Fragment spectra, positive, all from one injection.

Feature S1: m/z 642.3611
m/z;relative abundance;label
70.0652;46;C4H8N+
86.0964;11;C5H12N+
130.0651;7;C9H8N+
132.0806;3;
159.0917;54;C10H11N2+
170.0598;5;C11H8NO+
183.1494;6;C10H19N2O+
198.1275;5;C14H16N+
201.1020;4;C12H13N2O+
211.1444;3;
214.0973;30;C12H12N3O+
229.1546;100;C11H21N2O3+
230.1582;3;
273.1344;4;C14H17N4O2+
284.1028;94;C15H14N3O3+
285.1066;6;
301.1292;87;C15H17N4O3+
302.1326;4;
342.2375;4;
352.1644;9;
369.1912;6;
414.2126;2;
What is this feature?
Ion C32H48N7O7+, likely [M+H]+ of C32H47N7O7; structure open. Class: Polypeptides. (p = 0.99). tR 237 s.

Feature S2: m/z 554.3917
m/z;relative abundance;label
70.0652;46;C4H8N+
72.0808;5;C4H10N+
86.0964;21;C5H12N+
183.1492;6;C10H19N2O+
185.1648;36;C10H21N2O+
186.1681;1;
211.1439;5;C11H19N2O2+
213.1595;36;C11H21N2O2+
214.1632;2;
229.1545;100;C11H21N2O3+
230.1578;4;
342.2383;4;C17H32N3O4+
Identity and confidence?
Ion C28H52N5O6+, likely [M+H]+ of C28H51N5O6; structure open. (p = 0.98). tR 237 s.

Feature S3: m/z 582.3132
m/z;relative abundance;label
70.0652;100;C4H8N+
84.0443;7;C4H6NO+
86.0964;79;C5H12N+
102.0549;20;C4H8NO2+
116.0706;51;C5H10NO2+
183.1491;63;C10H19N2O+
211.1439;33;C11H19N2O2+
213.0872;8;C9H13N2O4+
225.1232;20;C11H17N2O3+
227.1022;8;C10H15N2O4+
231.0973;32;C9H15N2O5+
239.1391;9;C12H19N2O3+
241.0817;26;C10H13N2O5+
243.1336;8;C11H19N2O4+
253.1181;8;C12H17N2O4+
259.0923;63;C10H15N2O6+
299.1594;8;C14H23N2O5+
327.1550;13;C15H23N2O6+
340.1863;11;C16H26N3O5+
354.1658;10;C16H24N3O6+
356.1452;8;C15H22N3O7+
368.1810;12;C17H26N3O6+
What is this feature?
Ion C27H44N5O9+, likely [M+H]+ of C27H43N5O9; structure open. (p = 0.99). tR 240 s.

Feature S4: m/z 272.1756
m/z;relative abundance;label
73.0397;4;C2H5N2O+
86.0964;20;C5H12N+
130.0651;17;C9H8N+
132.0809;14;C9H10N+
141.1021;23;C7H13N2O+
143.1177;9;C7H15N2O+
144.0807;61;C10H10N+
145.0759;29;C9H9N2+
159.0917;94;C10H11N2+
170.0602;9;C11H8NO+
184.1115;3;
187.0865;100;C11H11N2O+ (C5H11N lost)
196.1118;7;C14H14N+ (C2H8N2O lost)
198.1281;13;C14H16N+ (C2H6N2O lost)
200.1433;54;C14H18N+ (C2H4N2O lost)
210.1275;25;C15H16N+ (CH6N2O lost)
212.1439;4;C15H18N+ (CH4N2O lost)
213.1381;3;
227.1541;41;C15H19N2+ (CH3NO lost)
238.1248;6;
255.1483;25;C16H19N2O+ (NH3 lost)
272.1741;9;precursor
What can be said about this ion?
Composition C16H22N3O+; not identified further. (p = 0.94). tR 240 s.

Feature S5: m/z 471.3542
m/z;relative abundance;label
69.0700;1;
86.0964;100;C5H12N+
87.0999;1;
132.1021;1;
199.1804;49;C11H23N2O+
227.1753;26;C12H23N2O2+
228.1789;1;
245.1859;14;C12H25N2O3+
Which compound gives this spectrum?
Composition C24H47N4O5+; not identified further. (p = 1.00). tR 240 s.

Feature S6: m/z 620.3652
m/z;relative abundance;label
70.0653;3;
72.0809;13;C4H10N+
86.0964;100;C5H12N+
116.1421;2;
120.0808;51;C8H10N+
124.8292;2;
132.1022;3;
185.1649;3;
197.1282;13;C10H17N2O2+
199.1803;5;C11H23N2O+
213.1599;3;
215.1393;36;C10H19N2O3+
219.1491;82;C13H19N2O+
220.1519;2;
233.1655;20;C14H21N2O+
243.1341;75;C11H19N2O4+
243.1587;4;
244.1363;3;
247.1441;73;C14H19N2O2+
261.1616;18;
360.2290;3;
374.2328;3;
Which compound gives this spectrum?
Ion C31H50N5O8+, likely [M+H]+ of C31H49N5O8; structure open. (p = 0.99). tR 241 s.
Structure candidates for C31H49N5O8 [M+H]+, most likely first: CCC(C)C(NC(=O)C(CCC(=O)O)NC(=O)C(NC(=O)C(NC(=O)C(N)Cc1ccccc1)C(C)C)C(C)CC)C(=O)O (in silico) 10%; something else 90%

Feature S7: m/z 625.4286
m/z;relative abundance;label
69.0700;1;
70.0652;34;C4H8N+
72.0809;4;
86.0964;100;C5H12N+
120.0808;1;
143.1177;13;C7H15N2O+
171.1128;69;C8H15N2O2+
183.1490;4;C10H19N2O+
185.1283;3;
199.1801;6;C11H23N2O+
211.1443;3;
213.1602;4;C11H21N2O2+
227.1751;3;
229.1546;75;C11H21N2O3+
230.1578;2;
239.1752;18;C13H23N2O2+
268.1663;1;
284.1968;50;C14H26N3O3+
285.2012;2;
298.2126;2;
342.2387;3;
354.2387;1;
What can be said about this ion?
Ion C31H57N6O7+, likely [M+H]+ of C31H56N6O7; structure open. (p = 0.97). tR 241 s.

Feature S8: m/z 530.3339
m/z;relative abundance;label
70.0652;6;C4H8N+
72.0808;12;C4H10N+
86.0964;37;C5H12N+
130.0651;10;C9H8N+
132.0809;10;C9H10N+
141.1022;3;
144.0807;12;C10H10N+
159.0917;100;C10H11N2+
160.0959;3;
170.0597;6;C11H8NO+
185.1649;34;C10H21N2O+
187.0868;3;
213.1600;12;C11H21N2O2+
213.1776;2;
255.1486;3;
272.1750;8;C16H22N3O+
273.1577;10;
300.1718;3;
301.1544;89;C17H21N2O3+
302.1581;5;
318.1814;11;C17H24N3O3+
347.1475;2;
Annotation?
Ion C28H44N5O5+, likely [M+H]+ of C28H43N5O5; structure open. Class: Polypeptides. (p = 0.98). tR 244 s.

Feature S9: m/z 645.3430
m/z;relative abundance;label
70.0652;63;C4H8N+
86.0964;10;C5H12N+
130.0652;7;C9H8N+
150.0584;3;
159.0916;5;C10H11N2+
183.1495;2;
186.1275;5;C13H16N+
187.0866;3;
198.1280;2;
201.1056;1;
211.1442;3;
213.1384;3;
241.1332;13;
247.1109;100;
248.1140;4;
258.1599;76;C15H20N3O+
259.1632;4;
269.1281;4;
286.1547;37;
287.1572;2;
354.2166;1;
360.1952;4;
What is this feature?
Ion C32H49N6O6S+, likely [M+H]+ of C32H48N6O6S; structure open. (p = 0.98). tR 244 s.

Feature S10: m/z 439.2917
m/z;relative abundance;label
58.9738;1;
70.0652;78;C4H8N+
83.1106;1;
86.0963;7;C5H12N+
93.0060;2;
166.1457;1;
183.1490;34;C10H19N2O+
188.0181;1;
211.1441;8;C11H19N2O2+
229.1545;100;C11H21N2O3+
229.1773;3;
230.1580;2;
283.9967;2;
296.1527;1;
375.8509;2;
What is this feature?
Ion C22H39N4O5+, likely [M+H]+ of C22H38N4O5; structure open. (p = 0.96). tR 247 s.
Structure candidates for C22H38N4O5 [M+H]+, most likely first: CC(C)CC(N)C(=O)N1CCCC1C(=O)N1CCCC1C(=O)NC(CC(C)C)C(=O)O 4%; CCC(C)C(NC(=O)C1CCCN1C(=O)C1CCCN1C(=O)C(N)CC(C)C)C(=O)O (in silico) 4%; CCC(C)C(N)C(=O)N1CCCC1C(=O)N1CCCC1C(=O)NC(C(=O)O)C(C)CC (in silico) 3%; CCC(C)C(N)C(=O)N1CCCC1C(=O)N1CCCC1C(=O)NC(CC(C)C)C(=O)O (in silico) 3%; something else 86%

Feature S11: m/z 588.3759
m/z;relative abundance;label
70.0652;55;C4H8N+
72.0809;12;C4H10N+
86.0965;15;C5H12N+
120.0804;10;C8H10N+
169.1333;6;C9H17N2O+
185.1653;2;
213.1601;5;C11H21N2O2+
217.1367;2;
229.1545;100;C11H21N2O3+
230.1586;5;
233.1646;42;C14H21N2O+
245.1313;2;
261.1599;27;C15H21N2O2+
263.1388;1;
328.2240;2;
420.2090;1;
468.0805;1;
What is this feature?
Composition C31H50N5O6+; not identified further. (p = 0.99). tR 248 s.

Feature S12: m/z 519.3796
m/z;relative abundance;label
65.9978;5;C3NO+
70.0654;6;C4H8N+
84.0809;59;C5H10N+
86.0965;7;C5H12N+
102.8840;5;
115.1233;5;C6H15N2+
129.1021;81;C6H13N2O+
130.0862;28;C6H12NO2+
147.1127;59;C6H15N2O2+
209.1330;11;C16H17+
213.1639;7;C16H21+
227.1420;8;C16H19O+
319.2416;32;
337.2502;61;
364.8723;5;
404.7244;6;
483.3580;100;C30H47N2O3+ (2 H2O lost)
484.3607;21;
501.3688;80;C30H49N2O4+ (H2O lost)
502.3717;7;
519.3803;82;precursor
Annotation?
Composition C30H51N2O5+; not identified further. (p = 1.00). tR 255 s.

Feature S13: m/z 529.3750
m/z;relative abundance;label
70.0652;2;C4H8N+
112.0871;2;C5H10N3+
115.0865;2;C5H11N2O+
116.0707;2;C5H10NO2+
158.0924;5;C6H12N3O2+
175.1190;10;C6H15N4O2+
209.1325;1;C16H17+
227.1427;2;C16H19O+
319.2422;2;C24H31+
337.2523;4;C24H33O+
494.3379;4;C30H44N3O3+ (H2O + NH3 lost)
511.3640;15;C30H47N4O3+ (H2O lost)
512.3663;1;
529.3746;100;precursor
What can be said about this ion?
Arg-CA, CC(CCC(=O)NC(CCCNC(=N)N)C(=O)O)C1CCC2C3C(O)CC4CC(O)CCC4(C)C3CC(O)C12C or a close isomer (C30H52N4O6, [M+H-2H2O]+). (p = 0.91). tR 258 s.
Structure candidates for C30H52N4O6 [M+H-2H2O]+, most likely first: Arg-CA, CC(CCC(=O)NC(CCCNC(=N)N)C(=O)O)C1CCC2C3C(O)CC4CC(O)CCC4(C)C3CC(O)C12C 48%; something else 52%

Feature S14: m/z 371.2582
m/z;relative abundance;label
95.0855;9;
101.0598;7;
145.1011;5;C11H13+
147.0649;5;
157.1010;7;C12H13+
159.1169;7;C12H15+
171.1169;5;C13H15+
197.1324;6;C15H17+
209.1325;3;C16H17+
211.1484;9;C16H19+
225.1634;9;C17H21+
235.1476;5;
245.1524;6;
253.1950;5;C19H25+
271.1692;5;C18H23O2+
297.1848;6;
317.2264;7;C24H29+ (3 H2O lost)
335.2354;14;
341.2473;7;
353.2472;100;C24H33O2+ (H2O lost)
354.2516;11;
371.2577;41;precursor
What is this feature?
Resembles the [M+H-2H2O]+ spectrum of cholic acid (CC(CCC(=O)O)C1CCC2C3C(O)CC4CC(O)CCC4(C)C3CC(O)C12C, m/z 373.2737); the precursor differs by -H2. That gives C24H35O3+. The link is tentative. tR 263 s.

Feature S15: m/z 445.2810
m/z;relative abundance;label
70.0115;3;
86.0965;27;C5H12N+
116.0623;4;
130.0651;25;C9H8N+
141.1021;7;C7H13N2O+
146.1173;17;C7H16NO2+
159.0919;42;C10H11N2+
170.0602;21;C11H8NO+
187.0866;32;C11H11N2O+
193.1338;4;
200.1435;28;C14H18N+
227.1538;17;C15H19N2+
255.1488;69;C16H19N2O+
272.1755;100;C16H22N3O+
283.1429;7;
312.6606;4;
What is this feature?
Ion C24H37N4O4+, likely [M+H]+ of C24H36N4O4; structure open. (p = 0.97). tR 272 s.

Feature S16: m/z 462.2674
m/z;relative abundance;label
107.0854;13;C8H11+
126.0220;100;C2H8NO3S+
131.0854;6;C10H11+
133.1009;8;C10H13+
145.1011;13;C11H13+
159.1167;15;C12H15+
173.1325;10;C13H17+
185.1322;12;C14H17+
199.1480;24;C15H19+
208.0638;41;C7H14NO4S+
209.1322;45;C16H17+
211.1474;12;C16H19+
213.1633;27;C16H21+
223.1470;10;
225.1636;13;C17H21+
227.1431;59;C16H19O+
227.1783;24;
241.1584;10;C17H21O+
241.1946;13;C18H25+
319.2421;64;C24H31+
337.2524;100;C24H33O+
462.2666;52;precursor
What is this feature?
Tentative composition C26H40NO4S+. (p = 0.64). tR 276 s.

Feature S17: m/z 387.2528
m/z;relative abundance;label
95.0854;4;C7H11+
105.0703;3;
107.0855;12;C8H11+
145.1018;4;C11H13+
157.1014;3;
211.1479;4;C16H19+
213.1614;4;
227.1427;4;C16H19O+
241.1589;3;C17H21O+
243.1375;12;C16H19O2+
269.1543;5;C18H21O2+
287.1659;4;
305.2260;10;
309.1863;5;
315.2092;4;
323.2359;11;C23H31O+ (CH2O2 + H2O lost)
333.2202;15;C24H29O+ (3 H2O lost)
351.2313;65;C24H31O2+ (2 H2O lost)
352.2369;5;
369.2424;100;C24H33O3+ (H2O lost)
370.2465;4;
387.2536;48;precursor
Best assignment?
Level 3: related to the [M+H-H2O]+ ion of 12-Ketolithocholic acid, CC(CCC(=O)O)C1CCC2C3CCC4CC(O)CCC4(C)C3CC(=O)C12C, with +O -H2 (+13.9793 Da). Ion formula C24H35O4+. Probably CH2 oxidized to a carbonyl; the site is not known. Treat the relationship as a lead only. tR 288 s.

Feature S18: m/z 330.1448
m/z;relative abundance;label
70.0653;2;
72.0807;4;C4H10N+
77.0971;2;
90.9765;4;
110.1132;2;
190.8325;2;
203.0809;5;C11H11N2O2+
213.0659;11;C12H9N2O2+
225.8515;3;
231.0761;24;C12H11N2O3+ (C5H9NO lost)
237.9078;11;
239.1184;4;
242.9070;4;
266.1290;9;C16H16N3O+ (CH2O2 + H2O lost)
284.1393;100;C16H18N3O2+ (CH2O2 lost)
330.1457;17;precursor
Identity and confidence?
Ion C17H20N3O4+, likely [M+H]+ of C17H19N3O4; structure open. (p = 0.95). tR 290 s.
Structure candidates for C17H19N3O4 [M+H]+, most likely first: Cc1cc(=O)c(C(=O)NC(C(=O)O)C(C)C)nn1-c1ccccc1 (in silico) 17%; something else 83%

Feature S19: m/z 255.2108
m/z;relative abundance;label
72.9043;2;
81.0700;4;C6H9+
93.0699;4;C7H9+
95.0857;4;C7H11+
105.0700;2;C8H9+
107.0855;11;C8H11+
109.1011;3;C8H13+
121.1010;4;C9H13+
135.1166;3;C10H15+
145.1013;4;C11H13+
147.1169;14;C11H15+
159.1170;17;C12H15+ (C7H12 lost)
161.1322;5;C12H17+ (C7H10 lost)
171.1169;3;C13H15+ (C6H12 lost)
173.1323;12;C13H17+ (C6H10 lost)
185.1313;3;
199.1478;5;C15H19+ (C4H8 lost)
204.9330;3;
214.2166;4;
227.1790;4;C17H23+ (C2H4 lost)
232.9277;5;
255.2107;100;precursor
Which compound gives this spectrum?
Composition C19H27+; not identified further. Class: Steroids and steroid derivatives. (p = 1.00). tR 298 s.

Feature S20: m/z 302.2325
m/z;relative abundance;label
57.0703;3;
65.0197;2;
70.0651;2;
73.0284;74;C3H5O2+
84.9596;8;
86.0965;8;C5H12N+
116.0708;9;C5H10NO2+
143.1173;4;
144.0841;4;
167.0974;2;
184.2059;15;C12H26N+
230.2112;14;C13H28NO2+ (C3H4O2 lost)
237.9077;16;
238.8738;2;
240.2323;17;C15H30NO+ (CH2O3 lost)
241.2355;3;
256.2268;79;C15H30NO2+ (CH2O2 lost)
256.8818;5;
257.2301;4;
302.2323;100;precursor
Annotation?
Tentative composition C16H32NO4+. (p = 0.89). tR 306 s.

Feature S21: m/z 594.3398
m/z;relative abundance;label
204.0633;5;C9H11NNaO3+
298.7018;1;
395.2580;1;C26H35O3+
412.2813;1;C24H39NNaO3+
413.2659;30;C24H38NaO4+
414.2696;2;
431.2757;3;C24H40NaO5+
576.3281;9;C33H47NNaO6+ (H2O lost)
577.3334;2;
594.3395;100;precursor
What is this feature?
Tyr-CA, C33H49NO7, [M+Na]+, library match (level 2). SMILES CC(CCC(=O)NC(Cc1ccc(O)cc1)C(=O)O)C1CCC2C3C(O)CC4CC(O)CCC4(C)C3CC(O)C12C No standard was run, so an isomer is possible. tR 314 s.

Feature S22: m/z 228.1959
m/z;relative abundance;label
55.0545;13;C4H7+
67.0544;26;C5H7+
69.0700;16;C5H9+
70.0651;8;C4H8N+
81.0699;30;C6H9+
83.0855;30;C6H11+
93.0701;6;C7H9+
95.0855;100;C7H11+
97.0650;8;C6H9O+
97.1015;26;C7H13+
109.1012;65;C8H13+
111.0803;14;C7H11O+
119.0855;13;C9H11+
128.9506;7;
133.1013;14;C10H13+ (C3H13NO2 lost)
147.1166;7;C11H15+ (C2H11NO2 lost)
149.1324;6;C11H17+ (C2H9NO2 lost)
163.9402;21;
175.1482;54;C13H19+ (2 H2O + NH3 lost)
181.9509;20;
193.1588;16;C13H21O+ (H2O + NH3 lost)
210.1862;8;
Best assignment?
Composition C13H26NO2+; not identified further. (p = 1.00). tR 321 s.

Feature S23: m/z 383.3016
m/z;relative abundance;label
70.0652;9;C4H8N+
73.0349;3;
112.0869;8;C5H10N3+
113.0710;4;C5H9N2O+
115.0864;5;C5H11N2O+
116.0705;20;C5H10NO2+
117.1015;4;C5H13N2O+
158.0924;56;C6H12N3O2+
175.1190;29;C6H15N4O2+
232.2515;4;
323.2695;4;C19H35N2O2+ (CH4N2O lost)
324.2528;17;C19H34NO3+ (CH5N3 lost)
334.0244;4;
366.2749;27;C20H36N3O3+ (NH3 lost)
383.3011;100;precursor
Annotation?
Ion C20H39N4O3+, likely [M+H]+ of C20H38N4O3; structure open. Class: Carboxylic acids and derivatives. (p = 0.98). tR 321 s.

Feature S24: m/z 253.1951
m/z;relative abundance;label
69.0336;5;
81.0699;3;C6H9+
83.0853;2;C6H11+
121.8488;2;
139.1729;2;
143.0855;15;C11H11+
157.1011;2;C12H13+ (C7H12 lost)
159.1168;13;C12H15+ (C7H10 lost)
171.1164;9;C13H15+ (C6H10 lost)
173.1324;3;C13H17+ (C6H8 lost)
197.1322;4;C15H17+ (C4H8 lost)
230.2150;2;
239.1786;11;C18H23+ (CH2 lost)
253.1949;100;precursor
Best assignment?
Composition C19H25+; not identified further. (p = 0.94). tR 335 s.

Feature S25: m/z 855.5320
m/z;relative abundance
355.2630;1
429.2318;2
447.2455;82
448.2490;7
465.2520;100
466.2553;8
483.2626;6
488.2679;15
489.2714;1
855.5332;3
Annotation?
Unassigned. tR 337 s.

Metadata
Species named by the depositors: Mammalia
Mass spectrometer: Q Exactive
Sample: extract: 50% methanol; material: in vitro digested food; method: LC-MS/MS, Q Exactive, DDA
Data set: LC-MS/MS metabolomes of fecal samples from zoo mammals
Keywords: Feces
